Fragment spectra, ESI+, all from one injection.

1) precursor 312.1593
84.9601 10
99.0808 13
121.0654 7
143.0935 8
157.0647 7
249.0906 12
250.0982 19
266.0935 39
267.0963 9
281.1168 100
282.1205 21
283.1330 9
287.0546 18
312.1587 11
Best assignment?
Composition C19H22NO3+; not identified further. (p = 1.00). It comes off at 27.6 min.
Peak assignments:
99.0808: C6H11O+
121.0654: C8H9O+
157.0647: C11H9O+
249.0906: C17H13O2+ loss of C2H9NO
250.0982: C17H14O2+•
266.0935: C17H14O3+•
281.1168: C18H17O3+ loss of CH5N
283.1330: C18H19O3+ loss of CH3N
312.1587: precursor

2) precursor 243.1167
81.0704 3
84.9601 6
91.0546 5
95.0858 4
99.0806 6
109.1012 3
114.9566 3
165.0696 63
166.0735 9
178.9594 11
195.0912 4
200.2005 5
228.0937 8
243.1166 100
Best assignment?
Composition C19H15+; not identified further. (p = 0.93). It comes off at 27.4 min.
Peak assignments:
91.0546: C7H7+
165.0696: C13H9+ loss of C6H6
228.0937: C18H12+•
243.1166: precursor

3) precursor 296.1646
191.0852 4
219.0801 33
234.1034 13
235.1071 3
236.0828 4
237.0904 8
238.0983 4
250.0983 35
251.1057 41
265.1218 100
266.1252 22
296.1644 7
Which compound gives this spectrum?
Composition C19H22NO2+; not identified further. (p = 1.00). It comes off at 27.9 min.
Peak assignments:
191.0852: C15H11+
219.0801: C16H11O+ loss of C3H11NO
234.1034: C17H14O+•
237.0904: C16H13O2+ loss of C3H9N
250.0983: C17H14O2+•
265.1218: C18H17O2+ loss of CH5N
296.1644: precursor

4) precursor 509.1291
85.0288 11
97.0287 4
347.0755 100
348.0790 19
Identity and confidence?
Likely formula C23H24O13 ([M+H]+, ion C23H25O13+). Likely class: Flavonoids. (p = 0.96). It comes off at 28.6 min.
Peak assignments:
85.0288: C4H5O2+
97.0287: C5H5O2+
347.0755: C17H15O8+

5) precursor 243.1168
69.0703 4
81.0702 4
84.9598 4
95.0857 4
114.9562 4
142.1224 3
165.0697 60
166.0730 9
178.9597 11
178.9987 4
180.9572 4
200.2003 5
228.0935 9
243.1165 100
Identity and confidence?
Composition C19H15+; not identified further. (p = 0.93). It comes off at 28.4 min.
Peak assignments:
165.0697: C13H9+ loss of C6H6
228.0935: C18H12+•
243.1165: precursor

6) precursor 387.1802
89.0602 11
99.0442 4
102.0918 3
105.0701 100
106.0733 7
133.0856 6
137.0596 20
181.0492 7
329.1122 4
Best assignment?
Likely formula C22H26O6 ([M+H]+, ion C22H27O6+). (p = 0.92). It comes off at 28.7 min.
Ranked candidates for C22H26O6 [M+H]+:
43% Cc1ccc(C2OC3COC(c4ccc(C)cc4)OC3C(C(O)CO)O2)cc1
6% Cc1ccc(COC2OC3COC(c4ccc(C)cc4)OC3C(O)C2O)cc1
5% Cc1ccccc1C1OC2COC(c3ccccc3C)OC2C(C(O)CO)O1
3% Cc1cccc(C2OC3COC(c4cccc(C)c4)OC3C(C(O)CO)O2)c1
43% something else
Peak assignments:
99.0442: C5H7O2+
105.0701: C8H9+
137.0596: C8H9O2+
181.0492: C9H9O4+

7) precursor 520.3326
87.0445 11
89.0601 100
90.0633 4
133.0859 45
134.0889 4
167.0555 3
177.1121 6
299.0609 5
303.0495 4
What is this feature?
Level 3: C22H46O12 | [M+NH4]+ | undecaethylene glycol or isomer | OCCOCCOCCOCCOCCOCCOCCOCCOCCOCCOCCO. Belongs to Organic oxygen compounds > Organooxygen compounds. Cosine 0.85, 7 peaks. It comes off at 27.5 min.
Peak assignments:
87.0445: C4H7O2+
89.0601: C4H9O2+
133.0859: C6H13O3+
177.1121: C8H17O4+

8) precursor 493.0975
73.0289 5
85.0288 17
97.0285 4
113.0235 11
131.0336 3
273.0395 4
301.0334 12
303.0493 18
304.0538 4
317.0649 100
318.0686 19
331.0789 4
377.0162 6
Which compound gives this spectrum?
Level 3: C22H20O13 | [M+H]+ | 6-[5,7-dihydroxy-2-(4-hydroxy-3-methoxyphenyl)-4-oxochromen-3-yl]oxy-3,4,5-trihydroxyoxane-2-carboxylic acid or isomer | COc1cc(-c2oc3cc(O)cc(O)c3c(=O)c2OC2OC(C(=O)O)C(O)C(O)C2O)ccc1O. Class: Phenylpropanoids and polyketides / Flavonoids. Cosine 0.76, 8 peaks. It comes off at 28.0 min.
Peak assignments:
85.0288: C4H5O2+
113.0235: C5H5O3+
273.0395: C14H9O6+
303.0493: C15H11O7+
317.0649: C16H13O7+

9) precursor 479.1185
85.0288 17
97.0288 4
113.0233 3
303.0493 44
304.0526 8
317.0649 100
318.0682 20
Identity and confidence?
[M+H]+ of Isorhamnetin-3-O-glucoside (C22H22O12); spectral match. COc1cc(-c2oc3cc(O)cc(O)c3c(=O)c2OC2OC(CO)C(O)C(O)C2O)ccc1O Regioisomers cannot be ruled out by MS2. Compound class: Phenylpropanoids and polyketides / Flavonoids. It comes off at 28.4 min.
Peak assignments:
85.0288: C4H5O2+
97.0288: C5H5O2+
303.0493: C15H11O7+

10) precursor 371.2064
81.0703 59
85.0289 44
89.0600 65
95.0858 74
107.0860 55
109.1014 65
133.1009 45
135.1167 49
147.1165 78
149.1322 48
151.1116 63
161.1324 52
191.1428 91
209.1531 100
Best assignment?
Likely formula C19H30O7 ([M+H]+, ion C19H31O7+). (p = 0.92). It comes off at 28.5 min.
Peak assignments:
81.0703: C6H9+
85.0289: C4H5O2+
89.0600: C4H9O2+
95.0858: C7H11+
107.0860: C8H11+
109.1014: C8H13+
133.1009: C10H13+
135.1167: C10H15+
147.1165: C11H15+
149.1322: C11H17+
151.1116: C10H15O+
161.1324: C12H17+
191.1428: C13H19O+
209.1531: C13H21O2+

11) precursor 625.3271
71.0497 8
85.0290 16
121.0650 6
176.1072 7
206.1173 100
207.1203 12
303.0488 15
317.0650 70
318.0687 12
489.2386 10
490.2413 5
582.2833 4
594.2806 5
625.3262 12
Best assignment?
Likely formula C38H44N2O6 ([M+H]+, ion C38H45N2O6+). Likely class: Isoquinolines and derivatives. (p = 0.99). It comes off at 28.0 min.
Ranked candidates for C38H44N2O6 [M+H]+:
11% Neferine, COc1ccc(CC2c3cc(Oc4cc(CC5c6cc(OC)c(OC)cc6CCN5C)ccc4O)c(OC)cc3CCN2C)cc1
3% COc1ccc(CC2c3cc(Oc4ccc(CC5c6cc(OC)c(OC)cc6CCN5C)cc4O)c(OC)cc3CCN2C)cc1
86% something else
Peak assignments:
71.0497: C4H7O+
85.0290: C4H5O2+
121.0650: C8H9O+
176.1072: C11H14NO+
206.1173: C12H16NO2+
489.2386: C29H33N2O5+
625.3262: precursor

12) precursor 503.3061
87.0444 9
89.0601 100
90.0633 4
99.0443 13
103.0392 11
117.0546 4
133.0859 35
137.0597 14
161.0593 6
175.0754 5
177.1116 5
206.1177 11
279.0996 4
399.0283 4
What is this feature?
[M+H]+ of C22H46O12. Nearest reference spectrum undecaethylene glycol, OCCOCCOCCOCCOCCOCCOCCOCCOCCOCCOCCO; the fit is partial, so an isomer is as likely. Class: Organic oxygen compounds / Organooxygen compounds. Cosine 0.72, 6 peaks. It comes off at 27.6 min.
Peak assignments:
87.0444: C4H7O2+
89.0601: C4H9O2+
133.0859: C6H13O3+
177.1116: C8H17O4+

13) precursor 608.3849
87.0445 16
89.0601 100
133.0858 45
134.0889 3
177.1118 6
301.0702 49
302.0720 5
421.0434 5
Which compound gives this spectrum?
C26H54O14, seen as [M+NH4]+; assigned to HO-PEG13-OH, OCCOCCOCCOCCOCCOCCOCCOCCOCCOCCOCCOCCOCCO. Likely class: Organooxygen compounds. (p = 0.94). It comes off at 28.4 min.
Ranked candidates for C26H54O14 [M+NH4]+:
94% HO-PEG13-OH, OCCOCCOCCOCCOCCOCCOCCOCCOCCOCCOCCOCCOCCO
6% something else
Peak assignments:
87.0445: C4H7O2+
89.0601: C4H9O2+ (*CCOCCO)
133.0858: C6H13O3+ (*CCOCCOCCO)
177.1118: C8H17O4+ (*CCOCCOCCOCCO)

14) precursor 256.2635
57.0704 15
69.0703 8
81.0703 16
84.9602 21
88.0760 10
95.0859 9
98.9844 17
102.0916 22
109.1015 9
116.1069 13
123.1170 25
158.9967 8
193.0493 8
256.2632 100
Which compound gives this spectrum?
Composition C16H34NO+; not identified further. (p = 0.98). It comes off at 27.5 min.
Peak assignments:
57.0704: C4H9+
69.0703: C5H9+
81.0703: C6H9+
95.0859: C7H11+
109.1015: C8H13+
123.1170: C9H15+
256.2632: precursor

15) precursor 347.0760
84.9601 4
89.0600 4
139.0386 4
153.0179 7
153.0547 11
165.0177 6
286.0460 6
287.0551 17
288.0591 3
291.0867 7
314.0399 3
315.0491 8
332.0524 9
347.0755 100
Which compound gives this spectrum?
Syringetin, COc1cc(-c2oc3cc(O)cc(O)c3c(=O)c2O)cc(OC)c1O or a close isomer (C17H14O8, [M+H]+). Likely class: Flavonoids. (p = 0.95). It comes off at 28.6 min.
Ranked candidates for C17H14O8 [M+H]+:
47% Syringetin, COc1cc(-c2oc3cc(O)cc(O)c3c(=O)c2O)cc(OC)c1O
53% something else
Peak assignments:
139.0386: C7H7O3+
153.0179: C7H5O4+
153.0547: C8H9O3+
165.0177: C8H5O4+
287.0551: C15H11O6+ loss of C2H4O2
291.0867: C15H15O6+ loss of C2O2
332.0524: C16H12O8+•
347.0755: precursor

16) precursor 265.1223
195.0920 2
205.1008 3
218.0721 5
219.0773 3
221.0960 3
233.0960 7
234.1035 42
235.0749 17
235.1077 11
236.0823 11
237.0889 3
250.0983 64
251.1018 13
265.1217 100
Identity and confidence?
Composition C18H17O2+; not identified further. Possibly formed in the source. (p = 0.98). It comes off at 28.9 min.
Peak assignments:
205.1008: C16H13+ loss of C2H4O2
221.0960: C16H13O+ loss of C2H4O
233.0960: C17H13O+ loss of CH4O
234.1035: C17H14O+•
235.0749: C16H11O2+ loss of C2H6
250.0983: C17H14O2+•
265.1217: precursor

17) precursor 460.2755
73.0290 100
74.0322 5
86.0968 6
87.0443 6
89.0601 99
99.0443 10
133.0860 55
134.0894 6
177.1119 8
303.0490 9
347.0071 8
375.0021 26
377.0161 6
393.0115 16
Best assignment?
Likely formula C19H38O11 ([M+NH4]+, ion C19H42NO11+). Likely class: Carboxylic acids and derivatives. (p = 0.92). It comes off at 27.8 min.
Ranked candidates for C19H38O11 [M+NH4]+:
21% O=COCCOCCOCCOCCOCCOCCOCCOCCOCCO (in silico)
79% something else
Peak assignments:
73.0290: C3H5O2+
87.0443: C4H7O2+
89.0601: C4H9O2+
99.0443: C5H7O2+
133.0860: C6H13O3+
177.1119: C8H17O4+

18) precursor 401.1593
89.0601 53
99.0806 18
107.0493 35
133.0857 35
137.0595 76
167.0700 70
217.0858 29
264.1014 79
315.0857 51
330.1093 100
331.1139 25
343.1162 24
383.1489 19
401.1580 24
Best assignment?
Composition C22H25O7+; not identified further. (p = 1.00). It comes off at 28.9 min.
Ranked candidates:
30% syringaresinol, COc1cc(C2OCC3C(c4cc(OC)c(O)c(OC)c4)OCC23)cc(OC)c1O as [M+H-H2O]+
7% COc1cc(-c2oc(-c3cc(OC)c(O)c(OC)c3)c(C)c2C)cc(OC)c1O as [M+H]+
63% something else
Peak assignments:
89.0601: C4H9O2+
99.0806: C6H11O+
107.0493: C7H7O+
133.0857: C6H13O3+
137.0595: C8H9O2+
167.0700: C9H11O3+
217.0858: C13H13O3+
315.0857: C17H15O6+ loss of C5H10O
330.1093: C18H18O6+•
383.1489: C22H23O6+ loss of H2O
401.1580: precursor

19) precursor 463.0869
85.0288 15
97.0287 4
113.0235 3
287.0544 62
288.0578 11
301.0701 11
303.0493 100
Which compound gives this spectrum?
Composition C21H19O12+; not identified further. Likely class: Flavonoids. (p = 1.00). It comes off at 27.3 min.
Peak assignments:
85.0288: C4H5O2+
287.0544: C15H11O6+
301.0701: C16H13O6+
303.0493: C15H11O7+

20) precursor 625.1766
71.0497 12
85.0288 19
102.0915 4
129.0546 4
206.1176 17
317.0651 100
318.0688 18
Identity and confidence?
[M+H]+, C28H32O16, COc1cc(-c2oc3cc(O)cc(O)c3c(=O)c2OC2OC(COC3OC(C)C(O)C(O)C3O)C(O)C(O)C2O)ccc1O, isorhamnetin-3-O-rutinoside [level 2] Isomers are not excluded. Belongs to Phenylpropanoids and polyketides > Flavonoids. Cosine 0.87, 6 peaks. It comes off at 28.8 min.
Peak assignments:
71.0497: C4H7O+
85.0288: C4H5O2+
129.0546: C6H9O3+
317.0651: C16H13O7+

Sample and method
Source: Nelumbo nucifera
Instrument: Q Exactive
Study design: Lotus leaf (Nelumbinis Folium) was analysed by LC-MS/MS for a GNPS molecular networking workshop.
Sample: method: Q Exactive; material: leaf
Study: Workshop molecular network
Tags: Lotus leaf (Nelumbinis Folium), GNPS
Repository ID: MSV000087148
